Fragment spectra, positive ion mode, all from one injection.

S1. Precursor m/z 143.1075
(143.106) 999 (C8H15O2+ precursor), (125.097) 717 (C8H13O+ (H2O lost)), (107.087) 276 (C8H11+ (2 H2O lost))
(97.103) 197, (83.051) 115 (C5H7O+ (C3H8O lost)), (85.066) 105 (C5H9O+ (C3H6O lost))
(126.094) 89, (125.966) 82, (97.065) 79 (C6H9O+ (C2H6O lost))
(86.069) 76, (125.063) 76, (106.954) 69
Ion C8H15O2+, likely [M+H]+ of C8H14O2; structure open. Likely class: Lactones. (p = 0.91). Retention time: 75 s.
Structure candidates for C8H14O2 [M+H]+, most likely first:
  0.23 CCCC1CCCC(=O)O1
  0.12 gamma-Octanolactone, CCCCC1CCC(=O)O1
  0.65 other

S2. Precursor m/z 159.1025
(141.091) 999 (C8H13O2+ (H2O lost)), (99.080) 705 (C6H11O+ (C2H4O2 lost)), (97.066) 535 (C6H9O+ (C2H6O2 lost))
(95.087) 312 (C7H11+ (CH2O2 + H2O lost)), (141.960) 303, (143.087) 250
(142.098) 232, (125.060) 223 (C7H9O2+ (CH6O lost)), (93.970) 196
(159.100) 161 (C8H15O3+ precursor)
Ion formula C8H15O3+; adduct and structure open. (p = 1.00). Retention time: 88 s.

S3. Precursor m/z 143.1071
(143.107) 999 (C8H15O2+ precursor), (125.097) 758 (C8H13O+ (H2O lost)), (126.100) 418
(107.086) 333 (C8H11+ (2 H2O lost)), (87.080) 227 (C5H11O+ (C3H4O lost)), (97.065) 213 (C6H9O+ (C2H6O lost))
(85.066) 205 (C5H9O+ (C3H6O lost)), (114.056) 205, (124.976) 205
(125.069) 198, (83.085) 191 (C6H11+ (C2H4O2 lost)), (89.966) 135
(124.085) 135
Ion C8H15O2+, likely [M+H]+ of C8H14O2; structure open. (p = 0.92). Retention time: 96 s.
Structure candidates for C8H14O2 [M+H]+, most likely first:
  0.29 CCCC1CCCC(=O)O1
  0.06 gamma-Octanolactone, CCCCC1CCC(=O)O1
  0.06 1-(5-methyloxolan-2-yl)propan-2-one, CC(=O)CC1CCC(C)O1
  0.59 other

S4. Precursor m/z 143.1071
(125.096) 999 (C8H13O+ (H2O lost)), (143.108) 813 (C8H15O2+ precursor), (85.067) 246 (C5H9O+ (C3H6O lost))
(99.080) 246 (C6H11O+ (C2H4O lost)), (107.080) 246, (115.073) 231
(126.100) 209, (108.092) 164, (116.894) 127
Ion formula C8H15O2+; adduct and structure open. Another ion of the same compound would help confirm this. (p = 0.91). Retention time: 148 s.

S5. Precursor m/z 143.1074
(125.097) 999 (C8H13O+ (H2O lost)), (143.107) 941 (C8H15O2+ precursor), (97.101) 484 (C7H13+ (CH2O2 lost))
(126.099) 287, (107.087) 278 (C8H11+ (2 H2O lost)), (83.084) 220 (C6H11+ (C2H4O2 lost))
(98.110) 130, (101.103) 103, (127.113) 103
Ion formula C8H15O2+; adduct and structure open. (p = 1.00). Retention time: 163 s.

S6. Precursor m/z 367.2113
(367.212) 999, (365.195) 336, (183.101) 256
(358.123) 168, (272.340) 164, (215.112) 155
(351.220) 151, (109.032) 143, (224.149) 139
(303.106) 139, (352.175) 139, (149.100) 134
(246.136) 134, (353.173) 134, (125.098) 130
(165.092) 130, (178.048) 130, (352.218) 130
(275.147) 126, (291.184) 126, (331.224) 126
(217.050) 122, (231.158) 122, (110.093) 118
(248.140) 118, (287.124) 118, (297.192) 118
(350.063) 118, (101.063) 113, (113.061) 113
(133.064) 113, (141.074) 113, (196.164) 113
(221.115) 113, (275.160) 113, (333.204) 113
Not annotated. Retention time: 192 s.

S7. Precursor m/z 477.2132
(297.149) 999 (C19H21O3+ (C6H12O6 lost)), (279.138) 615 (C19H19O2+ (C6H14O7 lost)), (298.154) 313
(237.089) 175 (C16H13O2+), (223.074) 169 (C15H11O2+), (280.143) 163
(197.057) 142, (315.158) 129 (C19H23O4+ (C6H10O5 lost)), (211.079) 108
(313.090) 94 (C14H17O8+ (C11H16O lost)), (171.081) 88 (C12H11O+), (261.132) 87 (C12H21O6+)
(151.038) 83 (C8H7O3+), (213.090) 83 (C14H13O2+), (231.073) 72 (C6H15O9+)
(249.147) 67 (C15H21O3+), (195.078) 66, (223.112) 66 (C16H15O+)
(238.095) 66, (441.214) 62, (233.095) 61 (C17H13O+)
(236.082) 61, (225.091) 59 (C15H13O2+), (267.158) 58 (C15H23O4+)
(209.101) 56 (C8H17O6+), (250.096) 56, (251.108) 53 (C17H15O2+)
(222.063) 51, (210.979) 50, (267.125) 50 (C14H19O5+)
(328.139) 50, (237.058) 49 (C8H13O8+), (197.099) 48
(250.044) 48, (297.104) 48, (313.148) 47 (C12H25O9+ (C13H8 lost))
Ion C25H33O9+, likely [M+H]+ of C25H32O9; structure open. (p = 0.94). Retention time: 199 s.

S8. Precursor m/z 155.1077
(155.107) 999 (C9H15O2+ precursor), (95.086) 540 (C7H11+ (C2H4O2 lost)), (137.097) 316 (C9H13O+ (H2O lost))
(119.086) 150 (C9H11+ (2 H2O lost)), (109.102) 111 (C8H13+ (CH2O2 lost)), (93.072) 94
(101.059) 85 (C5H9O2+ (C4H6 lost)), (110.106) 79, (85.029) 76 (C4H5O2+ (C5H10 lost))
(127.111) 68 (C8H15O+ (CO lost)), (95.048) 62 (C6H7O+ (C3H8O lost)), (145.062) 50
(81.034) 47 (C5H5O+ (C4H10O lost)), (109.065) 47 (C7H9O+ (C2H6O lost)), (99.044) 45 (C5H7O2+ (C4H8 lost))
(109.048) 45, (119.063) 45, (79.050) 43
(83.051) 42 (C5H7O+ (C4H8O lost)), (96.090) 40, (99.086) 39
(91.051) 37, (96.053) 37, (136.954) 37
(84.953) 30, (111.081) 30 (C7H11O+ (C2H4O lost)), (139.111) 22
(113.060) 16, (93.870) 13
Ion formula C9H15O2+; adduct and structure open. (p = 0.99). Retention time: 225 s.

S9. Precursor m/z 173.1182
(155.107) 999 (C9H15O2+ (H2O lost)), (95.085) 224 (C7H11+ (C2H6O3 lost)), (109.100) 165 (C8H13+ (CH2O2 + H2O lost))
(156.115) 159, (113.061) 153 (C6H9O2+ (C3H8O lost)), (137.097) 131 (C9H13O+ (2 H2O lost))
(96.088) 111, (154.134) 108, (110.107) 85
(95.070) 82, (95.121) 77, (109.057) 77
(99.081) 74 (C6H11O+ (C3H6O2 lost)), (145.067) 71, (165.912) 65
(109.959) 60, (119.085) 60 (C9H11+ (3 H2O lost)), (93.067) 57
(102.064) 43, (95.049) 40, (92.052) 34
Ion C9H17O3+, likely [M+H]+ of C9H16O3; structure open. (p = 0.93). Retention time: 226 s.
Structure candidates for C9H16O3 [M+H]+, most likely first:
  0.20 4-oxononanoic acid, CCCCCC(=O)CCC(=O)O
  0.06 6-(2-hydroxybutyl)oxan-2-one, CCC(O)CC1CCCC(=O)O1
  0.74 other

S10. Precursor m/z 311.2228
(211.169) 999 (C13H23O2+ (C5H8O2 lost)), (293.212) 986 (C18H29O3+ (H2O lost)), (275.199) 647 (C18H27O2+ (2 H2O lost))
(311.221) 423 (C18H31O4+ precursor), (294.214) 405, (155.107) 280 (C9H15O2+ (C9H16O2 lost))
(125.096) 260 (C8H13O+ (C10H18O3 lost)), (193.160) 245 (C13H21O+ (C5H10O3 lost)), (105.071) 236 (C8H9+)
(151.111) 220 (C10H15O+ (C8H16O3 lost)), (107.086) 216 (C8H11+), (212.172) 200
(159.118) 191 (C12H15+ (C6H16O4 lost)), (209.118) 189 (C12H17O3+ (C6H14O lost)), (165.128) 185 (C11H17O+ (C7H14O3 lost))
(127.075) 182 (C7H11O2+ (C11H20O2 lost)), (127.113) 180 (C8H15O+ (C10H16O3 lost)), (169.121) 174 (C10H17O2+ (C8H14O2 lost))
(109.102) 169 (C8H13+), (85.065) 147 (C5H9O+), (133.096) 140
(276.202) 134, (123.081) 129 (C8H11O+ (C10H20O3 lost)), (189.129) 129
(211.140) 111, (141.126) 107 (C9H17O+ (C9H14O3 lost)), (207.136) 107 (C13H19O2+ (C5H12O2 lost))
(239.184) 107, (161.137) 105, (257.189) 102 (C18H25O+ (3 H2O lost))
(179.068) 100, (248.126) 100, (295.194) 100
(155.152) 96, (176.152) 93, (175.152) 91
Best ion formula, uncertain: C18H31O4+. (p = 0.81). Retention time: 228 s.

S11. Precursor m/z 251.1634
(251.163) 999 (C15H23O3+ precursor), (215.144) 121 (C15H19O+ (2 H2O lost)), (169.124) 99 (C10H17O2+ (C5H6O lost))
(85.065) 84 (C5H9O+ (C10H14O2 lost)), (233.155) 84 (C15H21O2+ (H2O lost)), (93.071) 76 (C7H9+ (C8H14O3 lost))
(150.106) 76, (211.074) 67, (175.114) 63 (C12H15O+ (C3H8O2 lost))
(235.165) 63, (233.189) 60, (99.081) 58 (C6H11O+ (C9H12O2 lost))
(125.096) 58 (C8H13O+ (C7H10O2 lost)), (135.084) 58, (152.111) 58
(249.149) 58, (83.044) 56, (226.073) 54
(105.072) 50 (C8H9+ (C7H14O3 lost)), (145.102) 41 (C11H13+ (C4H10O3 lost)), (149.097) 39 (C10H13O+ (C5H10O2 lost))
(151.113) 39 (C10H15O+ (C5H8O2 lost)), (227.032) 37, (239.067) 26
(173.132) 19 (C13H17+ (C2H6O3 lost)), (249.047) 19
Ion formula C15H23O3+; adduct and structure open. (p = 0.97). Retention time: 234 s.
Structure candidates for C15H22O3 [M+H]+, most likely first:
  0.13 Procurcumadiol, CC1=CC(=O)C(=C(C)C)CC2(O)C1CCC2(C)O
  0.03 Calamusin G, CC(C)=C1C(=O)CC(C)C2(O)CCC(C)C(=O)C12
  0.84 other

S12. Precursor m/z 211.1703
(175.149) 999 (C13H19+ (2 H2O lost)), (193.158) 618 (C13H21O+ (H2O lost)), (135.117) 460 (C10H15+ (C3H8O2 lost))
(211.170) 383 (C13H23O2+ precursor), (149.060) 344, (99.045) 313 (C5H7O2+ (C8H16 lost))
(133.102) 298 (C10H13+ (C3H10O2 lost)), (194.163) 234, (193.124) 188
(150.062) 162, (105.034) 147, (141.093) 138 (C8H13O2+ (C5H10 lost))
(175.113) 123, (153.127) 120 (C10H17O+ (C3H6O lost)), (176.153) 118
(136.122) 116, (165.089) 114, (113.061) 110 (C6H9O2+ (C7H14 lost))
(129.093) 107, (93.069) 105 (C7H9+ (C6H14O2 lost)), (126.105) 96
(83.053) 94, (107.092) 94, (134.104) 90
(123.095) 83, (120.091) 81, (149.192) 79
(113.046) 77, (81.072) 75, (106.040) 75
(109.098) 75, (131.071) 75, (135.003) 75
(119.031) 72, (101.060) 70 (C5H9O2+ (C8H14 lost)), (121.099) 70
Ion formula C13H23O2+; adduct and structure open. (p = 0.94). Retention time: 235 s.

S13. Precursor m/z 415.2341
(415.232) 999 (C21H35O8+ precursor), (125.096) 302 (C8H13O+), (189.111) 261 (C9H17O4+)
(227.129) 209 (C12H19O4+ (C9H16O4 lost)), (397.221) 135 (C21H33O7+ (H2O lost)), (97.102) 99 (C7H13+)
(193.121) 84 (C12H17O2+), (171.103) 83 (C9H15O3+), (155.108) 77 (C9H15O2+)
(381.222) 55, (398.228) 53, (399.244) 52
(91.067) 45, (105.066) 45, (378.271) 45
(243.161) 44 (C13H23O4+ (C8H12O4 lost)), (198.126) 42, (261.107) 42
(119.089) 40, (222.160) 40, (228.121) 40
(245.137) 40 (C12H21O5+ (C9H14O3 lost)), (325.214) 40, (126.100) 38
(170.158) 38, (209.120) 37, (280.114) 37
(309.176) 37, (379.246) 37, (413.161) 37
(93.073) 36, (94.073) 36, (123.045) 36 (C7H7O2+)
(257.137) 36 (C13H21O5+ (C8H14O3 lost)), (263.126) 36, (377.266) 36
Ion formula C21H35O8+; adduct and structure open. May be an in-source fragment. (p = 0.94). Retention time: 257 s.

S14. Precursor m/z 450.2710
(245.138) 999 (C12H21O5+), (415.233) 722 (C21H35O8+ (H2O + NH3 lost)), (227.129) 593 (C12H19O4+)
(416.235) 284, (397.222) 228 (C21H33O7+ (2 H2O + NH3 lost)), (189.112) 187 (C9H17O4+)
(171.101) 181 (C9H15O3+), (228.129) 119, (433.244) 119 (C21H37O9+ (NH3 lost))
(246.143) 108, (153.090) 97 (C9H13O2+), (417.240) 94
(433.249) 94, (125.095) 93 (C8H13O+), (249.143) 87
(233.078) 84, (239.123) 84, (246.116) 82
(209.054) 76, (179.106) 71 (C11H15O2+), (183.110) 67
(333.170) 61 (C19H25O5+ (C2H15NO4 lost)), (414.975) 59, (448.230) 59
(131.089) 55, (241.093) 55 (C8H17O8+), (301.096) 55
(431.239) 55, (135.076) 53, (249.009) 53
(399.222) 53, (275.775) 50, (434.272) 50
(210.144) 49, (225.128) 49 (C16H17O+), (434.232) 49
Best ion formula, uncertain: C21H40NO9+. Retention time: 257 s.

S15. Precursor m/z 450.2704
(415.232) 999 (C21H35O8+ (H2O + NH3 lost)), (227.128) 829 (C12H19O4+), (245.139) 435 (C12H21O5+)
(189.113) 260 (C9H17O4+), (397.224) 233 (C21H33O7+ (2 H2O + NH3 lost)), (171.102) 141 (C9H15O3+)
(125.097) 129 (C8H13O+), (416.236) 105, (433.243) 80 (C21H37O9+ (NH3 lost))
(107.085) 77 (C8H11+), (246.129) 74 (C18H16N+), (293.170) 66
(391.227) 60, (417.244) 56, (155.147) 54
(435.240) 54, (168.102) 51 (C9H14NO2+), (228.136) 49 (C15H18NO+)
(416.290) 49, (127.071) 48, (185.095) 48 (C13H13O+)
(294.180) 45, (346.654) 45, (97.103) 44 (C7H13+)
(190.120) 44, (97.067) 43, (172.101) 43
(225.101) 43, (245.068) 43, (317.211) 43 (C20H29O3+ (CH11NO6 lost))
(365.190) 43, (398.224) 43, (400.136) 43
(419.245) 43, (433.189) 40, (189.052) 39
Best ion formula, uncertain: C21H40NO9+. Retention time: 260 s.

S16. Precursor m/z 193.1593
(135.117) 999 (C10H15+ (C3H6O lost)), (193.159) 484 (C13H21O+ precursor), (175.150) 347 (C13H19+ (H2O lost))
(93.071) 322 (C7H9+ (C6H12O lost)), (133.101) 111 (C10H13+ (C3H8O lost)), (95.086) 100 (C7H11+ (C6H10O lost))
(176.155) 100, (125.101) 88, (95.105) 85
(119.089) 80, (123.119) 80 (C9H15+ (C4H6O lost)), (133.064) 80
(82.063) 77, (83.075) 74, (147.113) 74
(108.113) 65, (122.104) 65, (84.080) 60
(136.118) 60, (167.194) 34, (123.033) 28
(176.855) 26
Ion C13H21O+, likely [M+H]+ of C13H20O; structure open. (p = 0.90). Retention time: 283 s.
Structure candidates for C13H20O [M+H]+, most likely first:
  0.16 1-(3-methyl-6-prop-1-en-2-ylcyclohex-2-en-1-yl)propan-2-one, C=C(C)C1CCC(C)=CC1CC(C)=O
  0.07 CC(=O)CCC1=C(C)C=CCC1(C)C
  0.04 4-(6,6-dimethyl-2-bicyclo[3.1.1]hept-2-enyl)butan-2-one, CC(=O)CCC1=CCC2CC1C2(C)C
  0.73 other

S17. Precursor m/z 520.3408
(520.340) 999 (C26H51NO7P+ precursor), (184.073) 461 (C5H15NO4P+), (104.107) 181 (C5H14NO+)
(502.327) 86 (C26H49NO6P+ (H2O lost)), (185.075) 42, (201.162) 33 (C15H21+)
(105.110) 32, (505.333) 32, (245.137) 31
(184.112) 26 (C13H14N+), (157.057) 25, (86.091) 24
(396.693) 24, (249.185) 23 (C16H25O2+), (257.214) 23
(337.267) 23, (485.321) 23, (501.282) 23
(93.069) 23 (C7H9+), (123.077) 23, (181.029) 23
(249.109) 23, (459.305) 23, (187.105) 22
(195.138) 22 (C12H19O2+), (209.113) 22, (225.103) 22
(281.075) 22, (367.217) 22, (441.193) 22
(503.316) 22 (C26H48O7P+ (NH3 lost)), (89.020) 21, (211.129) 21
(163.074) 21 (C10H11O2+), (207.100) 21 (C12H15O3+), (235.129) 21
lysophosphatidylcholine; LPC 18:2; C26H50NO7P; [M+H]+. The chain is known only by its carbons and double bonds. Retention time: 342 s.

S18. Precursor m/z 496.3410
(496.342) 999 (C24H51NO7P+ precursor), (184.074) 706, (494.313) 195
(95.088) 182, (243.111) 178, (185.077) 169
(189.131) 164, (194.125) 164, (88.924) 160
(104.106) 155 (C5H14NO+), (127.116) 155, (176.122) 155
(347.185) 155, (164.113) 151, (205.150) 151
(239.169) 146, (395.275) 146, (191.106) 142 (C12H15O2+)
(86.096) 138 (C5H12N+), (201.151) 138, (223.142) 138
(354.717) 138, (415.080) 138, (477.322) 138
(109.067) 133, (219.176) 133 (C15H23O+), (245.140) 133
(205.128) 129, (269.178) 129, (248.181) 124
(262.122) 124, (329.179) 124, (388.243) 124 (C16H39NO7P+ (C8H12 lost))
(453.361) 124, (109.102) 120 (C8H13+), (183.023) 120
[M+H]+ of LPC 16:0, C24H50NO7P (rule-based lipid annotation). Retention time: 355 s.

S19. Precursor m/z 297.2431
(279.232) 999 (C18H31O2+ (H2O lost)), (169.124) 752 (C10H17O2+ (C8H16O lost)), (297.241) 357 (C18H33O3+ precursor)
(280.233) 338, (95.086) 241 (C7H11+), (109.100) 184 (C8H13+ (C10H20O3 lost))
(209.150) 184, (251.239) 181 (C17H31O+ (CH2O2 lost)), (123.116) 132 (C9H15+ (C9H18O3 lost))
(110.108) 121, (179.134) 118, (156.110) 115
(154.131) 107, (149.126) 99, (161.129) 96
(205.159) 96, (127.119) 93, (163.145) 93
(277.208) 93, (137.131) 91 (C10H17+ (C8H16O3 lost)), (111.102) 88
(125.099) 88, (167.111) 82, (83.085) 80 (C6H11+)
(183.136) 80, (211.154) 80, (234.234) 80
(259.106) 80, (279.295) 80, (123.082) 77 (C8H11O+ (C10H22O2 lost))
(135.115) 77 (C10H15+ (C8H18O3 lost)), (141.129) 77 (C9H17O+ (C9H16O2 lost)), (177.127) 77
(178.128) 77, (261.223) 77 (C18H29O+ (2 H2O lost)), (151.140) 74
Ion formula C18H33O3+; adduct and structure open. (p = 0.90). Retention time: 380 s.

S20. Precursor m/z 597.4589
(597.455) 999 (C31H65O10+ precursor), (133.086) 724 (C6H13O3+), (177.112) 459 (C8H17O4+)
(415.254) 428 (C18H39O10+ (C13H26 lost)), (315.285) 280, (595.429) 191
(89.061) 160 (C4H9O2+), (265.163) 142 (C12H25O6+), (99.120) 135
(117.091) 128 (C6H13O2+), (221.137) 128 (C10H21O5+), (239.145) 128 (C17H19O+)
(271.265) 126 (C17H35O2+), (327.201) 119 (C14H31O8+), (309.189) 117 (C14H29O7+)
(183.211) 100 (C13H27+), (161.116) 79 (C8H17O3+), (371.230) 75 (C16H35O9+)
(123.123) 74, (585.320) 70, (353.211) 67
(416.263) 67, (125.096) 65 (C8H13O+), (333.301) 63 (C19H41O4+)
(440.364) 63, (271.291) 61, (399.251) 61
(131.072) 60 (C6H11O3+), (175.096) 60 (C8H15O4+), (595.365) 60
(131.056) 58, (177.045) 58, (595.258) 58
(125.133) 56 (C9H17+), (127.146) 56, (133.066) 56 (C9H9O+)
Ion C31H65O10+, likely [M+H]+ of C31H64O10; structure open. Likely class: Organooxygen compounds. (p = 0.91). Retention time: 405 s.
Structure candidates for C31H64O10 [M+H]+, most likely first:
  0.16 CCCCCCCCCCCCCOCCOCCOCCOCCOCCOCCOCCOCCOCCO
  0.05 CC(C)CCCCCCCCCCOCCOCCOCCOCCOCCOCCOCCOCCOCCO
  0.79 other

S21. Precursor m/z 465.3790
(465.378) 999 (C25H53O7+ precursor), (283.174) 714 (C12H27O7+ (C13H26 lost)), (133.087) 671
(177.112) 428, (113.134) 197 (C8H17+), (85.100) 162 (C6H13+)
(271.261) 141 (C17H35O2+ (C8H18O5 lost)), (315.289) 127 (C19H39O3+ (C6H14O4 lost)), (111.116) 125 (C8H15+)
(195.121) 125 (C8H19O5+), (284.181) 121, (89.061) 110
(359.310) 107, (239.150) 104 (C10H23O6+), (183.210) 100 (C13H27+)
(101.060) 96 (C5H9O2+), (378.305) 94, (227.234) 92
(91.076) 78 (C4H11O2+), (127.149) 74 (C9H19+), (221.134) 74
(225.163) 74 (C17H21+), (90.062) 70, (373.213) 70
(377.325) 70 (C21H45O5+ (C4H8O2 lost)), (223.147) 68, (371.315) 68 (C22H43O4+ (C3H10O3 lost))
(107.074) 66, (151.092) 66, (185.081) 66 (C9H13O4+)
(212.189) 66, (125.131) 65 (C9H17+), (181.195) 65 (C13H25+)
(274.265) 65, (283.249) 63, (431.256) 63
Ion C25H53O7+, likely [M+H]+ of C25H52O7; structure open. (p = 0.93). Retention time: 406 s.
Structure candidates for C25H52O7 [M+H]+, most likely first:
  0.34 CCCCCCCCCCCCCOCCOCCOCCOCCOCCOCCO
  0.13 CC(C)CCCCCCCCCCOCCOCCOCCOCCOCCOCCO
  0.53 other

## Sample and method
Mass spectrometer: maXis
Method: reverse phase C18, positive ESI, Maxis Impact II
Run type: blank
Project: Lululemon clothes study
